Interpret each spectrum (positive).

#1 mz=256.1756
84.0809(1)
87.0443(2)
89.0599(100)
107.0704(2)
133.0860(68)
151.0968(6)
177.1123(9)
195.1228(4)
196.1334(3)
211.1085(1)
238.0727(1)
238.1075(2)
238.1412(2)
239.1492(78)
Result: C10H22O6, seen as [M+NH4]+; assigned to pentaethylene glycol, OCCOCCOCCOCCOCCO. Estimated probability 0.91. Observed at 1.7 min.
Peak formulas, by exact mass: m/z 239.1492 C10H23O6+ (NH3 lost); m/z 195.1228 C8H19O5+ (*OCCOCCOCCOCCO); m/z 177.1123 C8H17O4+ (*CCOCCOCCOCCO); m/z 151.0968 C6H15O4+ (*OCCOCCOCCO); m/z 133.0860 C6H13O3+ (*CCOCCOCCO); m/z 89.0599 C4H9O2+ (*CCOCCO)
Ranked candidates for C10H22O6 [M+NH4]+: 0.91 pentaethylene glycol, OCCOCCOCCOCCOCCO; 0.09 none of these

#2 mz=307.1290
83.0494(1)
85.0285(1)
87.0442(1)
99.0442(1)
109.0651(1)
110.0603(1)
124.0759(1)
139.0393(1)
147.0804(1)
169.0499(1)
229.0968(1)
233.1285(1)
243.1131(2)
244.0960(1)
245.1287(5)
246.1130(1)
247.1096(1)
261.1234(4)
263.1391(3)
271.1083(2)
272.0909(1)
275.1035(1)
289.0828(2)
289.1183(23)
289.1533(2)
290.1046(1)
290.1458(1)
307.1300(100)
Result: The ion is C15H19N2O5+. Estimated probability 0.99. Observed at 1.7 min.
Peak formulas, by exact mass: m/z 307.1300 C15H19N2O5+ precursor; m/z 289.1183 C15H17N2O4+ (H2O lost); m/z 275.1035 C14H15N2O4+ (CH4O lost); m/z 271.1083 C15H15N2O3+ (2 H2O lost); m/z 263.1391 C14H19N2O3+ (CO2 lost); m/z 261.1234 C14H17N2O3+ (CH2O2 lost); m/z 246.1130 C14H16NO3+ (CH3NO2 lost); m/z 245.1287 C14H17N2O2+ (CH2O3 lost); m/z 243.1131 C14H15N2O2+ (CH2O2 + H2O lost); m/z 233.1285 C13H17N2O2+ (C2H2O3 lost); m/z 229.0968 C13H13N2O2+ (C2H6O3 lost); m/z 169.0499 C8H9O4+; m/z 147.0804 C10H11O+; m/z 139.0393 C7H7O3+; m/z 124.0759 C7H10NO+; m/z 110.0603 C6H8NO+; m/z 109.0651 C7H9O+; m/z 99.0442 C5H7O2+; m/z 87.0442 C4H7O2+; m/z 85.0285 C4H5O2+; m/z 83.0494 C5H7O+

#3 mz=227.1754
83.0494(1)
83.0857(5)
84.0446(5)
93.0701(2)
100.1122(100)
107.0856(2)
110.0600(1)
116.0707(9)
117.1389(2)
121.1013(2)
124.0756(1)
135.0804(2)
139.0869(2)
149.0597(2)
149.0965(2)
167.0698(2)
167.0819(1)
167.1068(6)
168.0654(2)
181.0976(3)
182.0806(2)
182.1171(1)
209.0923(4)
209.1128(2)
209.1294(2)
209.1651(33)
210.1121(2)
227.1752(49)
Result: The ion is C12H23N2O2+. Estimated probability 1.00. Observed at 1.7 min.
Peak formulas, by exact mass: m/z 227.1752 C12H23N2O2+ precursor; m/z 209.1651 C12H21N2O+ (H2O lost); m/z 167.1068 C10H15O2+ (C2H8N2 lost); m/z 116.0707 C5H10NO2+; m/z 100.1122 C6H14N+; m/z 84.0446 C4H6NO+; m/z 83.0857 C6H11+

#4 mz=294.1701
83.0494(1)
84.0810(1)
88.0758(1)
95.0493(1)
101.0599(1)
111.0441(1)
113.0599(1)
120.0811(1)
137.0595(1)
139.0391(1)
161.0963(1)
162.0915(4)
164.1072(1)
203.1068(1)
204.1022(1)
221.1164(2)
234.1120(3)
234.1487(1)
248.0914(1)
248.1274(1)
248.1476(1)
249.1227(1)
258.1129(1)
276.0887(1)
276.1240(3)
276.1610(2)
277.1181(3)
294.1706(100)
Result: The ion is C16H24NO4+. Estimated probability 0.93. Observed at 1.8 min.
Peak formulas, by exact mass: m/z 294.1706 C16H24NO4+ precursor; m/z 248.1274 C14H18NO3+ (C2H6O lost); m/z 234.1487 C14H20NO2+ (C2H4O2 lost); m/z 234.1120 C13H16NO3+ (C3H8O lost); m/z 204.1022 C12H14NO2+ (C4H10O2 lost); m/z 203.1068 C13H15O2+ (C3H9NO2 lost); m/z 164.1072 C10H14NO+; m/z 162.0915 C10H12NO+; m/z 161.0963 C11H13O+; m/z 139.0391 C7H7O3+; m/z 137.0595 C8H9O2+; m/z 120.0811 C8H10N+; m/z 113.0599 C6H9O2+; m/z 111.0441 C6H7O2+; m/z 101.0599 C5H9O2+; m/z 95.0493 C6H7O+; m/z 88.0758 C4H10NO+; m/z 84.0810 C5H10N+; m/z 83.0494 C5H7O+

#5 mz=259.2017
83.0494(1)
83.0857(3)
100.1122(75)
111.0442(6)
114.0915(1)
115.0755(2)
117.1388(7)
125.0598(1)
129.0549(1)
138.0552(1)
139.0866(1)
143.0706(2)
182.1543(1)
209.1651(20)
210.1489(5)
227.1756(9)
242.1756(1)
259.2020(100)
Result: C13H27N2O3+; most likely C13H26N2O3 as [M+H]+. No structure assigned. Likely class: Fatty Acyls. Estimated probability 0.99. Observed at 1.7 min.
Peak formulas, by exact mass: m/z 259.2020 C13H27N2O3+ precursor; m/z 227.1756 C12H23N2O2+ (CH4O lost); m/z 210.1489 C12H20NO2+ (CH7NO lost); m/z 209.1651 C12H21N2O+ (CH6O2 lost); m/z 117.1388 C6H17N2+; m/z 111.0442 C6H7O2+; m/z 100.1122 C6H14N+
Ranked candidates for C13H26N2O3 [M+H]+: 0.45 methyl 6-(6-aminohexylamino)-6-oxohexanoate, COC(=O)CCCCC(=O)NCCCCCCN; 0.18 7-(6-aminohexylamino)-7-oxoheptanoic acid, NCCCCCCNC(=O)CCCCCC(=O)O; 0.37 none of these

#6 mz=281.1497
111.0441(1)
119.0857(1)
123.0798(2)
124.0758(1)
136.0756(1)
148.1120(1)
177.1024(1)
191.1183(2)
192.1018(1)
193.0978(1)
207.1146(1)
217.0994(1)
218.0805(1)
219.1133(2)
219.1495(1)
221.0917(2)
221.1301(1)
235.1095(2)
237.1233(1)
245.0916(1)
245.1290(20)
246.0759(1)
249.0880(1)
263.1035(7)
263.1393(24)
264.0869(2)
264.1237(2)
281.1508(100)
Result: The ion is C14H21N2O4+. Estimated probability 0.99. Observed at 1.7 min.
Peak formulas, by exact mass: m/z 281.1508 C14H21N2O4+ precursor; m/z 264.1237 C14H18NO4+ (NH3 lost); m/z 263.1393 C14H19N2O3+ (H2O lost); m/z 245.1290 C14H17N2O2+ (2 H2O lost); m/z 237.1233 C12H17N2O3+ (C2H4O lost); m/z 221.0917 C11H13N2O3+ (C3H8O lost); m/z 219.1495 C13H19N2O+ (CH2O3 lost); m/z 219.1133 C12H15N2O2+ (C2H6O2 lost); m/z 218.0805 C12H12NO3+ (C2H9NO lost); m/z 193.0978 C10H13N2O2+ (C4H8O2 lost); m/z 192.1018 C11H14NO2+ (C3H7NO2 lost); m/z 191.1183 C11H15N2O+ (C3H6O3 lost); m/z 177.1024 C10H13N2O+; m/z 148.1120 C10H14N+; m/z 136.0756 C8H10NO+; m/z 124.0758 C7H10NO+; m/z 123.0798 C8H11O+; m/z 119.0857 C9H11+; m/z 111.0441 C6H7O2+
Ranked candidates for C14H20N2O4 [M+H]+: 0.15 NCCCC(NC(Cc1ccccc1)C(=O)O)C(=O)O; 0.09 2,5-bis(propylamino)terephthalic acid, CCCNc1cc(C(=O)O)c(NCCC)cc1C(=O)O; 0.76 none of these

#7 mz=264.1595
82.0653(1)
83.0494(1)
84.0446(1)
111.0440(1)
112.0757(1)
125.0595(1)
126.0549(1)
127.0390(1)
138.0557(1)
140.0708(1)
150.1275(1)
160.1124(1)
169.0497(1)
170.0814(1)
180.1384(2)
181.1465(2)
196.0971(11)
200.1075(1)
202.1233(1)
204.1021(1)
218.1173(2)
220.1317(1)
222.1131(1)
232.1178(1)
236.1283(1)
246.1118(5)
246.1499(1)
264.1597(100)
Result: The ion is C15H22NO3+. Estimated probability 1.00. Observed at 1.8 min.
Peak formulas, by exact mass: m/z 264.1597 C15H22NO3+ precursor; m/z 246.1499 C15H20NO2+ (H2O lost); m/z 236.1283 C13H18NO3+ (C2H4 lost); m/z 222.1131 C12H16NO3+ (C3H6 lost); m/z 218.1173 C13H16NO2+ (C2H6O lost); m/z 204.1021 C12H14NO2+ (C3H8O lost); m/z 202.1233 C13H16NO+ (C2H6O2 lost); m/z 200.1075 C13H14NO+ (C2H8O2 lost); m/z 196.0971 C10H14NO3+ (C5H8 lost); m/z 180.1384 C11H18NO+ (C4H4O2 lost); m/z 170.0814 C8H12NO3+ (C7H10 lost); m/z 160.1124 C11H14N+; m/z 150.1275 C10H16N+; m/z 140.0708 C7H10NO2+; m/z 138.0557 C7H8NO2+; m/z 127.0390 C6H7O3+; m/z 126.0549 C6H8NO2+; m/z 125.0595 C7H9O2+; m/z 112.0757 C6H10NO+; m/z 111.0440 C6H7O2+; m/z 84.0446 C4H6NO+; m/z 83.0494 C5H7O+; m/z 82.0653 C5H8N+

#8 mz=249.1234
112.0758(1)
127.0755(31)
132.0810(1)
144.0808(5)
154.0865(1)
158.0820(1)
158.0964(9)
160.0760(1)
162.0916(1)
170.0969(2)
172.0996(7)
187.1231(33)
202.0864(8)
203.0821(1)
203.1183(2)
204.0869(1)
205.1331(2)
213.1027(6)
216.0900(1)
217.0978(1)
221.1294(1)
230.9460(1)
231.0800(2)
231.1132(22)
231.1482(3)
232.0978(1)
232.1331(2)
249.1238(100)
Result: The ion is C13H17N2O3+. Estimated probability 1.00. Observed at 1.7 min.
Peak formulas, by exact mass: m/z 249.1238 C13H17N2O3+ precursor; m/z 231.1132 C13H15N2O2+ (H2O lost); m/z 213.1027 C13H13N2O+ (2 H2O lost); m/z 205.1331 C12H17N2O+ (CO2 lost); m/z 203.1183 C12H15N2O+ (CH2O2 lost); m/z 202.0864 C12H12NO2+ (CH5NO lost); m/z 187.1231 C12H15N2+ (CH2O3 lost); m/z 172.0996 C11H12N2+•; m/z 170.0969 C12H12N+ (CH5NO3 lost); m/z 160.0760 C10H10NO+ (C3H7NO2 lost); m/z 158.0964 C11H12N+ (C2H5NO3 lost); m/z 144.0808 C10H10N+; m/z 127.0755 C7H11O2+

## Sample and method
Source given for the study: Ocean Environmental Samples
MS platform: Q Exactive
Study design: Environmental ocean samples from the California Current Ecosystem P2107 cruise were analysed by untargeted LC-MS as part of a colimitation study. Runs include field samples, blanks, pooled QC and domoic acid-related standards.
Run details: method: Q Exactive
Study: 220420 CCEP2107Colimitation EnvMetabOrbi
